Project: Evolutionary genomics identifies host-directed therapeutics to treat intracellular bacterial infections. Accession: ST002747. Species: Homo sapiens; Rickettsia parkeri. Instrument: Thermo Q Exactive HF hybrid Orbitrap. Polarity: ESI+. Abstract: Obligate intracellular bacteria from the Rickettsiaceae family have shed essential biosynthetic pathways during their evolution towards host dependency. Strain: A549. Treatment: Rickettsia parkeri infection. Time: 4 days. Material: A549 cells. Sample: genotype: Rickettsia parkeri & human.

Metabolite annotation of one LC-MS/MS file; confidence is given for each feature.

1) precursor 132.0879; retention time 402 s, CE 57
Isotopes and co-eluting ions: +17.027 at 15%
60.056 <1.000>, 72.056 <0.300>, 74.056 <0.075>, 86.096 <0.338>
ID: Likely formula C3H9N5O ([M+H]+, ion C3H10N5O+). Confidence 0.99.
Candidates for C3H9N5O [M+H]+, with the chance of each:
  (diaminomethylideneamino)methylurea, NC(=O)NCN=C(N)N: 44%
  N=C(N)N(CO)C(=N)N (in silico): 3%
  none of these: 53%

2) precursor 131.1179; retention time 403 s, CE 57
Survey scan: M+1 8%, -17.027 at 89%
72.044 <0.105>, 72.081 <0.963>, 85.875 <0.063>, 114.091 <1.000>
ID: Best structure, with high confidence: N-acetylputrescine, CC(=O)NCCCCN (C6H14N2O, [M+H]+). Likely class: Carboximidic acids and derivatives. Confidence 1.00.
Peak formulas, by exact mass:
  114.091 = C6H12NO+
  72.081 = C4H10N+ from *CCCCN
  72.044 = C3H6NO+
Candidates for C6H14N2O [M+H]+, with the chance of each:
  N-acetylputrescine, CC(=O)NCCCCN: 100%
  none of these: 0%

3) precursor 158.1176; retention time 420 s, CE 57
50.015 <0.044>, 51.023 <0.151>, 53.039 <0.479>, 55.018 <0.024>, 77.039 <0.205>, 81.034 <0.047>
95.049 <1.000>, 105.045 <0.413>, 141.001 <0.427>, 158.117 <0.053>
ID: The ion is C8H16NO2+. Confidence 0.98.
Peak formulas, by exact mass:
  158.117 = C8H16NO2+ (precursor)
  95.049 = C6H7O+
  81.034 = C5H5O+
  77.039 = C6H5+
  53.039 = C4H5+
  51.023 = C4H3+

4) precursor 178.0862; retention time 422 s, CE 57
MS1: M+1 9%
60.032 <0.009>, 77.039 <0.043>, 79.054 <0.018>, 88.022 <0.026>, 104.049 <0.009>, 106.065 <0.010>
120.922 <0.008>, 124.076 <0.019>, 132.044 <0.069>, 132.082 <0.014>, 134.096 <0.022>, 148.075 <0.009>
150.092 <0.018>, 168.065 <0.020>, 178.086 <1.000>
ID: The ion is C10H12NO2+. Confidence 0.95.
Peak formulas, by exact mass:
  178.086 = C10H12NO2+ (precursor)
  150.092 = C9H12NO+
  148.075 = C9H10NO+
  134.096 = C9H12N+
  132.044 = C8H6NO+
  124.076 = C7H10NO+
  106.065 = C7H8N+
  104.049 = C7H6N+
  79.054 = C6H7+
  77.039 = C6H5+

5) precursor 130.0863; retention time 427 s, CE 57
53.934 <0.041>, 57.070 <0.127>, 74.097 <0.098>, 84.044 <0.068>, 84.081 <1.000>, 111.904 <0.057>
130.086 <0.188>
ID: Likely formula C6H11NO2 ([M+H]+, ion C6H12NO2+). Likely class: Carboxylic acids and derivatives. Confidence 1.00.
Peak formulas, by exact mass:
  130.086 = C6H12NO2+ (precursor)
  84.081 = C5H10N+
  84.044 = C4H6NO+
  74.097 = C4H12N+
  57.070 = C4H9+
Candidates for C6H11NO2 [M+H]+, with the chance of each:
  Pipecolic acid, O=C(O)C1CCCCN1: 10%
  none of these: 90%

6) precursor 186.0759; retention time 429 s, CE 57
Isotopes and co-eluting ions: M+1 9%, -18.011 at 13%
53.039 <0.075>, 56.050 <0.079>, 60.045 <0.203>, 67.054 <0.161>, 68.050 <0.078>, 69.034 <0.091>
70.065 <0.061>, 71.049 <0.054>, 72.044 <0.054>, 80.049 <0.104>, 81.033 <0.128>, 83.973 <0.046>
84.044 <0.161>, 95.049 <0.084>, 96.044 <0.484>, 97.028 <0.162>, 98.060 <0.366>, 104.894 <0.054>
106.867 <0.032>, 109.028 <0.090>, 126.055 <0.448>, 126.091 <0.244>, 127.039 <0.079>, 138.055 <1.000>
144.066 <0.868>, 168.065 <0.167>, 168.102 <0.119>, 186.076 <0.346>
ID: The ion is C8H12NO4+. Likely class: Organooxygen compounds. Possibly formed in the source. Confidence 1.00.
Peak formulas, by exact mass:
  186.076 = C8H12NO4+ (precursor)
  168.065 = C8H10NO3+
  144.066 = C6H10NO3+
  138.055 = C7H8NO2+
  127.039 = C6H7O3+
  126.055 = C6H8NO2+
  109.028 = C6H5O2+
  98.060 = C5H8NO+
  97.028 = C5H5O2+
  96.044 = C5H6NO+
  95.049 = C6H7O+
  84.044 = C4H6NO+
  81.033 = C5H5O+
  80.049 = C5H6N+
  72.044 = C3H6NO+
  71.049 = C4H7O+
  70.065 = C4H8N+
  69.034 = C4H5O+
  68.050 = C4H6N+
  67.054 = C5H7+
  60.045 = C2H6NO+
  56.050 = C3H6N+
  53.039 = C4H5+

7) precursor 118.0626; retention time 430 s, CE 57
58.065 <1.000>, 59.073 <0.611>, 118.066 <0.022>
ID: The ion is C6H9NNa+. This ion alone may not settle the call. Confidence 0.95.
Peak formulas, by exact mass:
  58.065 = C3H8N+

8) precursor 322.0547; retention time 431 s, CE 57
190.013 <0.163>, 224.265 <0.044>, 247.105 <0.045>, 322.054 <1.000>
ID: Likely formula C10H13N5O5 ([M+K]+, ion C10H13KN5O5+). Likely class: Purine nucleosides. This ion alone may not settle the call. Confidence 0.91.
Peak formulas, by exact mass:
  322.054 = C10H13KN5O5+ (precursor)
  190.013 = C5H5KN5O+

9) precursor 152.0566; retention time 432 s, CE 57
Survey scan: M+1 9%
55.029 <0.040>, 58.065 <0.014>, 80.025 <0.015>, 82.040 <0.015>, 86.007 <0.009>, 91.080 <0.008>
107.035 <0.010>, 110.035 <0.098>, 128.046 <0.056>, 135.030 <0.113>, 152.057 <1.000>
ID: The ion is C5H6N5O+. Likely class: Imidazopyrimidines. Confidence 1.00.
Peak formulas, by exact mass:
  152.057 = C5H6N5O+ (precursor)
  135.030 = C5H3N4O+
  110.035 = C4H4N3O+
  107.035 = C4H3N4+
  82.040 = C3H4N3+
  80.025 = C3H2N3+
  55.029 = C2H3N2+

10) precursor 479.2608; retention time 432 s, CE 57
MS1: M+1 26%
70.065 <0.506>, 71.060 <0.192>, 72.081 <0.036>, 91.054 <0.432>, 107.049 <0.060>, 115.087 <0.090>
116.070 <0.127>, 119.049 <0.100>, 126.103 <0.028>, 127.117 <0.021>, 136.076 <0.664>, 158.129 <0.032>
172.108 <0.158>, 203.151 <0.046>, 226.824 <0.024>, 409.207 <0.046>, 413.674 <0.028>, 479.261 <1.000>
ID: Likely formula C22H34N6O6 ([M+H]+, ion C22H35N6O6+). Confidence 0.98.
Peak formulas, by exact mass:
  479.261 = C22H35N6O6+ (precursor)
  203.151 = C8H19N4O2+
  172.108 = C7H14N3O2+
  158.129 = C7H16N3O+
  136.076 = C8H10NO+
  126.103 = C6H12N3+
  119.049 = C8H7O+
  116.070 = C5H10NO2+
  115.087 = C5H11N2O+
  107.049 = C7H7O+
  91.054 = C7H7+
  72.081 = C4H10N+
  71.060 = C3H7N2+
  70.065 = C4H8N+

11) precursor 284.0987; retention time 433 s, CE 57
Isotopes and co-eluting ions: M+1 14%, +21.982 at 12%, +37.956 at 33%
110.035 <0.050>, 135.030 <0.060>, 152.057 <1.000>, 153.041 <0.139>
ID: Likely formula C10H13N5O5 ([M+H]+, ion C10H14N5O5+). Likely class: Purine nucleosides. Confidence 1.00.
Peak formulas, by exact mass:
  153.041 = C5H5N4O2+
  152.057 = C5H6N5O+
  135.030 = C5H3N4O+
  110.035 = C4H4N3O+
Candidates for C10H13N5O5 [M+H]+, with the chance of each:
  Guanosine, Nc1nc2c(ncn2C2OC(CO)C(O)C2O)c(=O)[nH]1: 43%
  none of these: 57%

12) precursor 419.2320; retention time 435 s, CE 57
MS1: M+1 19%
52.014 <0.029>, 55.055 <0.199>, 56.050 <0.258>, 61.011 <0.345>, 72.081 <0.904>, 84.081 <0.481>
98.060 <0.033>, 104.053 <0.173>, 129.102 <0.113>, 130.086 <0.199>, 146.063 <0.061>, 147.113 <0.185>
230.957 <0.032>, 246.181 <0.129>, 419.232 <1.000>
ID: Likely formula C18H34N4O5S ([M+H]+, ion C18H35N4O5S+). Likely class: Polypeptides. Confidence 0.98.
Peak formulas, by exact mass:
  419.232 = C18H35N4O5S+ (precursor)
  246.181 = C11H24N3O3+
  147.113 = C6H15N2O2+
  146.063 = C6H12NOS+
  130.086 = C6H12NO2+
  129.102 = C6H13N2O+
  104.053 = C4H10NS+
  84.081 = C5H10N+
  72.081 = C4H10N+
  61.011 = C2H5S+
  56.050 = C3H6N+
  55.055 = C4H7+
Candidates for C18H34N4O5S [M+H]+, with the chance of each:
  CSCCC(NC(C)=O)C(=O)NC(C(=O)NC(CCCCN)C(=O)O)C(C)C (in silico): 22%
  none of these: 78%

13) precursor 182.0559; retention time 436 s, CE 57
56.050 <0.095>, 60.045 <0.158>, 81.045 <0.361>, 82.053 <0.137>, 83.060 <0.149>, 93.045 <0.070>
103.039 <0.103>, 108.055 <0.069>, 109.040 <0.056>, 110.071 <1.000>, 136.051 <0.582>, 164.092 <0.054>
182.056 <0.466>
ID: Likely formula C7H7N3O3 ([M+H]+, ion C7H8N3O3+). Likely class: Carboxylic acids and derivatives. Confidence 0.82.
Peak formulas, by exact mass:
  182.056 = C7H8N3O3+ (precursor)
  136.051 = C6H6N3O+
  110.071 = C5H8N3+
  109.040 = C5H5N2O+
  108.055 = C5H6N3+
  93.045 = C5H5N2+
  83.060 = C4H7N2+
  81.045 = C4H5N2+
  56.050 = C3H6N+
Candidates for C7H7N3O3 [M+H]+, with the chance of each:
  O=C(O)C1Cc2cncn2C(=O)N1: 31%
  4-(1H-imidazol-5-ylmethyl)-1,3-oxazolidine-2,5-dione, O=C1NC(Cc2cnc[nH]2)C(=O)O1: 3%
  O=C1NC(C(=O)O)Cc2[nH]cnc21 (in silico): 3%
  none of these: 63%

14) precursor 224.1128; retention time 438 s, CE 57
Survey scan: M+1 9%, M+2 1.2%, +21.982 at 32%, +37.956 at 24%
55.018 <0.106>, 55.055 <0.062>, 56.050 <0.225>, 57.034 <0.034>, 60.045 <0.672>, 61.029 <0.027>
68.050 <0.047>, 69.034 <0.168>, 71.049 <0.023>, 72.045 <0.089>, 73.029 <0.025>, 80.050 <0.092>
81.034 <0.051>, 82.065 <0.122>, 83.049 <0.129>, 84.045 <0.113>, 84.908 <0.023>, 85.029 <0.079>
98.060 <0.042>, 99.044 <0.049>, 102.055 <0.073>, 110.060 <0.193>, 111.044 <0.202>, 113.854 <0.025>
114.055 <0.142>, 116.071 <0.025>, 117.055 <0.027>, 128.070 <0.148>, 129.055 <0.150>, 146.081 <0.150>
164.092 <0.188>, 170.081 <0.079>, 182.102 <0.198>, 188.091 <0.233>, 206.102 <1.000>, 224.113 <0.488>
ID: Likely formula C8H17NO6 ([M+H]+, ion C8H18NO6+). Likely class: Organooxygen compounds. Confidence 1.00.
Peak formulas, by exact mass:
  224.113 = C8H18NO6+ (precursor)
  206.102 = C8H16NO5+
  188.091 = C8H14NO4+
  182.102 = C6H16NO5+
  170.081 = C8H12NO3+
  164.092 = C6H14NO4+
  146.081 = C6H12NO3+
  129.055 = C6H9O3+
  128.070 = C6H10NO2+
  114.055 = C5H8NO2+
  111.044 = C6H7O2+
  110.060 = C6H8NO+
  102.055 = C4H8NO2+
  99.044 = C5H7O2+
  98.060 = C5H8NO+
  85.029 = C4H5O2+
  84.045 = C4H6NO+
  83.049 = C5H7O+
  82.065 = C5H8N+
  81.034 = C5H5O+
  80.050 = C5H6N+
  72.045 = C3H6NO+
  69.034 = C4H5O+
  68.050 = C4H6N+
  60.045 = C2H6NO+
  56.050 = C3H6N+
  55.055 = C4H7+
  55.018 = C3H3O+
Candidates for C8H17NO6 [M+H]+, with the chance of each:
  N-(1,3,4,5,6-pentahydroxyhexan-2-yl)acetamide, CC(=O)NC(CO)C(O)C(O)C(O)CO: 45%
  N-[(2S,3R,4R,5R)-2,3,4,5,6-pentahydroxyhexyl]acetamide, CC(=O)NCC(O)C(O)C(O)C(O)CO: 10%
  CC(=O)NC(CO)C(O)C(CO)OCO: 4%
  none of these: 41%

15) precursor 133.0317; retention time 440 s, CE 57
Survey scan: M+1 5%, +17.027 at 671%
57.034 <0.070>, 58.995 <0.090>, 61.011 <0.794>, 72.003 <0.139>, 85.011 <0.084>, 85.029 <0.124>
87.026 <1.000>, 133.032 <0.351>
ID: The ion is C5H9O2S+. Confidence 1.00.
Peak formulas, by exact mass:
  133.032 = C5H9O2S+ (precursor)
  87.026 = C4H7S+
  85.029 = C4H5O2+
  85.011 = C4H5S+
  61.011 = C2H5S+
  58.995 = C2H3S+
  57.034 = C3H5O+

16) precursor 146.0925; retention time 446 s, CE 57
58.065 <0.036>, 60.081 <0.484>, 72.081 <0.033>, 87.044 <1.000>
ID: The ion is C5H12N3O2+. Confidence 1.00.
Peak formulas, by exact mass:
  87.044 = C4H7O2+
  60.081 = C3H10N+
Candidates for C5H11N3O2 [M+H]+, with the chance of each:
  4-guanidinobutanoic acid, NC(N)=NCCCC(=O)O: 26%
  none of these: 74%

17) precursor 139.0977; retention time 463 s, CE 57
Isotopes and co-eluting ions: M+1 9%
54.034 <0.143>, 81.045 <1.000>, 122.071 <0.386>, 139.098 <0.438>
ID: The ion is C6H11N4+. Likely class: Diazines. Confidence 1.00.
Peak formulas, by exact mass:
  139.098 = C6H11N4+ (precursor)
  122.071 = C6H8N3+
  81.045 = C4H5N2+
  54.034 = C3H4N+

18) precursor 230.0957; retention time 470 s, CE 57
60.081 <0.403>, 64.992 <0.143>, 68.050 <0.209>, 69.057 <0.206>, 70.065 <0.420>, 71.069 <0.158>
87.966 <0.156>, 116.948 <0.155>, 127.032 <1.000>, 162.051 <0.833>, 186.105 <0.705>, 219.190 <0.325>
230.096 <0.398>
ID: The ion is C9H16N3O2S+. Confidence 1.00.
Peak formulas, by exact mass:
  230.096 = C9H16N3O2S+ (precursor)
  186.105 = C8H16N3S+
  127.032 = C5H7N2S+
  70.065 = C4H8N+
  68.050 = C4H6N+
  60.081 = C3H10N+
